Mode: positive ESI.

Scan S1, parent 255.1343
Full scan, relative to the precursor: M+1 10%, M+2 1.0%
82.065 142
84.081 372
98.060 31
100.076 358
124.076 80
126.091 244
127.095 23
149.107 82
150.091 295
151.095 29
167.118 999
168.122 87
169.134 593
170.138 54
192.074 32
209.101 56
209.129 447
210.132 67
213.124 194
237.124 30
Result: Ion C12H19N2O4+, likely [M+H]+ of C12H18N2O4; structure open. Class: Carboxylic acids and derivatives. Estimated probability 0.87. RT = 4.7 min Collision energy 35.
Chance of each structure for C12H18N2O4 [M+H]+: 2-acetamido-6-(5-oxo-2H-pyrrol-1-yl)hexanoic acid, CC(=O)NC(CCCCN1CC=CC1=O)C(=O)O: 0.31; CC#CC(=O)NCCCCC(NC(C)=O)C(=O)O (in silico): 0.03; something else: 0.66
Annotated peaks: 82.065 C5H8N+; 84.081 C5H10N+; 100.076 C5H10NO+; 124.076 C7H10NO+; 126.091 C7H12NO+; 149.107 C9H13N2+; 150.091 C9H12NO+; 167.118 C9H15N2O+ (C3H4O3 lost); 169.134 C9H17N2O+ (C3H2O3 lost); 209.129 C11H17N2O2+ (CH2O2 lost); 213.124 C10H17N2O3+ (C2H2O lost)

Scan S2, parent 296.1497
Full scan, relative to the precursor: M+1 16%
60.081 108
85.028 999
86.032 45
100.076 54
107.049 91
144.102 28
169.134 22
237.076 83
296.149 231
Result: Ion formula C15H22NO5+; adduct and structure open. Estimated probability 0.95. RT = 4.7 min Collision energy 35.
Annotated peaks: 60.081 C3H10N+; 85.028 C4H5O2+; 100.076 C5H10NO+; 107.049 C7H7O+; 237.076 C12H13O5+ (C3H9N lost); 296.149 C15H22NO5+ (precursor)

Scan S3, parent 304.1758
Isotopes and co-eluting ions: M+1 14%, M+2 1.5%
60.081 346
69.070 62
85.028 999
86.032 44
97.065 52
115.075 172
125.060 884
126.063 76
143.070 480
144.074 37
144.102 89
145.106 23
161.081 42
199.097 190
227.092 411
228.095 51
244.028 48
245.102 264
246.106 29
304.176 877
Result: CAR 7:1;O2, C14H25NO6, [M+H]+; acylcarnitine by its class-specific fragments. RT = 4.7 min Collision energy 35.
Annotated peaks: 60.081 C3H10N+; 69.070 C5H9+; 85.028 C4H5O2+; 97.065 C6H9O+; 115.075 C6H11O2+; 125.060 C7H9O2+; 143.070 C7H11O3+; 144.102 C7H14NO2+; 161.081 C7H13O4+; 199.097 C10H15O4+; 227.092 C11H15O5+ (C3H11NO lost); 245.102 C11H17O6+ (C3H9N lost); 304.176 C14H26NO6+ (precursor)

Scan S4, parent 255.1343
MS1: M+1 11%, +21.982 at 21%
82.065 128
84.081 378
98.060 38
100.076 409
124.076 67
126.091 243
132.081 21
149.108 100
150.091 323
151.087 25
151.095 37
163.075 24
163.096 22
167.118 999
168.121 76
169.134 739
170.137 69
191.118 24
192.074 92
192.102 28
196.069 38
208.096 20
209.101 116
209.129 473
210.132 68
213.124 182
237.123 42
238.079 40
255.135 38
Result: Ion C12H19N2O4+, likely [M+H]+ of C12H18N2O4; structure open. Class: Carboxylic acids and derivatives. Estimated probability 0.86. RT = 4.7 min Collision energy 35.
Chance of each structure for C12H18N2O4 [M+H]+: 2-acetamido-6-(5-oxo-2H-pyrrol-1-yl)hexanoic acid, CC(=O)NC(CCCCN1CC=CC1=O)C(=O)O: 0.31; CC#CC(=O)NCCCCC(NC(C)=O)C(=O)O (in silico): 0.03; something else: 0.66
Annotated peaks: 82.065 C5H8N+; 84.081 C5H10N+; 100.076 C5H10NO+; 124.076 C7H10NO+; 126.091 C7H12NO+; 149.108 C9H13N2+; 150.091 C9H12NO+; 167.118 C9H15N2O+ (C3H4O3 lost); 169.134 C9H17N2O+ (C3H2O3 lost); 209.129 C11H17N2O2+ (CH2O2 lost); 213.124 C10H17N2O3+ (C2H2O lost); 237.123 C12H17N2O3+ (H2O lost); 255.135 C12H19N2O4+ (precursor)

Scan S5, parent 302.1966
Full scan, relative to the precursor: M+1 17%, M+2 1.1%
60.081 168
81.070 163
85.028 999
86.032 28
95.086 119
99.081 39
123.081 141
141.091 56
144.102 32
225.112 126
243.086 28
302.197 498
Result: Lipid: CAR 8:1;O (C15H27NO5, [M+H]+). RT = 4.7 min Collision energy 35.
Annotated peaks: 60.081 C3H10N+; 81.070 C6H9+; 85.028 C4H5O2+; 95.086 C7H11+; 123.081 C8H11O+; 141.091 C8H13O2+; 225.112 C12H17O4+ (C3H11NO lost); 302.197 C15H28NO5+ (precursor)

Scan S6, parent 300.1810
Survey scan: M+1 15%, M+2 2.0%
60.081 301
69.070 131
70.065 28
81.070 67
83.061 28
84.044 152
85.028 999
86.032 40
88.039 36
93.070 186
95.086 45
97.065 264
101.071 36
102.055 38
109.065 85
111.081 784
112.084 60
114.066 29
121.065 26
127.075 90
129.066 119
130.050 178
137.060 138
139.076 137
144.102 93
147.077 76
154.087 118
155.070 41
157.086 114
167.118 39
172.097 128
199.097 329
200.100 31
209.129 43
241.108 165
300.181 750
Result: Level 3: CAR 8:2;O | C15H25NO5 | [M+H]+. RT = 4.7 min Collision energy 35.
Annotated peaks: 60.081 C3H10N+; 69.070 C5H9+; 81.070 C6H9+; 84.044 C4H6NO+; 85.028 C4H5O2+; 93.070 C7H9+; 95.086 C7H11+; 97.065 C6H9O+; 109.065 C7H9O+; 111.081 C7H11O+; 127.075 C7H11O2+; 130.050 C5H8NO3+; 137.060 C8H9O2+; 139.076 C8H11O2+; 144.102 C7H14NO2+; 154.087 C8H12NO2+; 155.070 C8H11O3+; 157.086 C8H13O3+; 172.097 C8H14NO3+; 199.097 C10H15O4+; 241.108 C12H17O5+ (C3H9N lost); 300.181 C15H26NO5+ (precursor)

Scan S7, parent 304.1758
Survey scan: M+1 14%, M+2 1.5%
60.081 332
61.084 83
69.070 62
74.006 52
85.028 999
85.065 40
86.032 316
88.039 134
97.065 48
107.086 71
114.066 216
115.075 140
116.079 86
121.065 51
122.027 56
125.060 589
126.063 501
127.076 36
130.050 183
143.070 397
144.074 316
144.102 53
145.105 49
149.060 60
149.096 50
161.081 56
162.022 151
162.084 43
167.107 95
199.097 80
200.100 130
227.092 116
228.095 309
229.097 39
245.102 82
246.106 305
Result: CAR 7:1;O2, C14H25NO6, [M+H]+; acylcarnitine by its class-specific fragments. RT = 4.7 min Collision energy 35.
Annotated peaks: 60.081 C3H10N+; 69.070 C5H9+; 85.028 C4H5O2+; 85.065 C5H9O+; 88.039 C3H6NO2+; 97.065 C6H9O+; 107.086 C8H11+; 115.075 C6H11O2+; 121.065 C8H9O+; 125.060 C7H9O2+; 130.050 C5H8NO3+; 143.070 C7H11O3+; 144.102 C7H14NO2+; 149.060 C9H9O2+; 149.096 C10H13O+; 161.081 C7H13O4+; 167.107 C10H15O2+; 199.097 C10H15O4+; 227.092 C11H15O5+ (C3H11NO lost); 245.102 C11H17O6+ (C3H9N lost)

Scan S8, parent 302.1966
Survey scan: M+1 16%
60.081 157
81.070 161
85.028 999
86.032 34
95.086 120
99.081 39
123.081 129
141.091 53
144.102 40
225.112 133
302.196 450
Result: CAR 8:1;O, C15H27NO5, [M+H]+; acylcarnitine by its class-specific fragments. RT = 4.7 min Collision energy 35.
Annotated peaks: 60.081 C3H10N+; 81.070 C6H9+; 85.028 C4H5O2+; 95.086 C7H11+; 123.081 C8H11O+; 141.091 C8H13O2+; 225.112 C12H17O4+ (C3H11NO lost); 302.196 C15H28NO5+ (precursor)

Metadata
Acquired on: Thermo Orbitrap Exploris 480
Run type: pooled QC
Run details: sample source: Solvent Mixture; material: Urine; chromatography: Reversed phase; ACQUITY UPLC HSS C18 (100 x 2.1mm,1.8um)
Title: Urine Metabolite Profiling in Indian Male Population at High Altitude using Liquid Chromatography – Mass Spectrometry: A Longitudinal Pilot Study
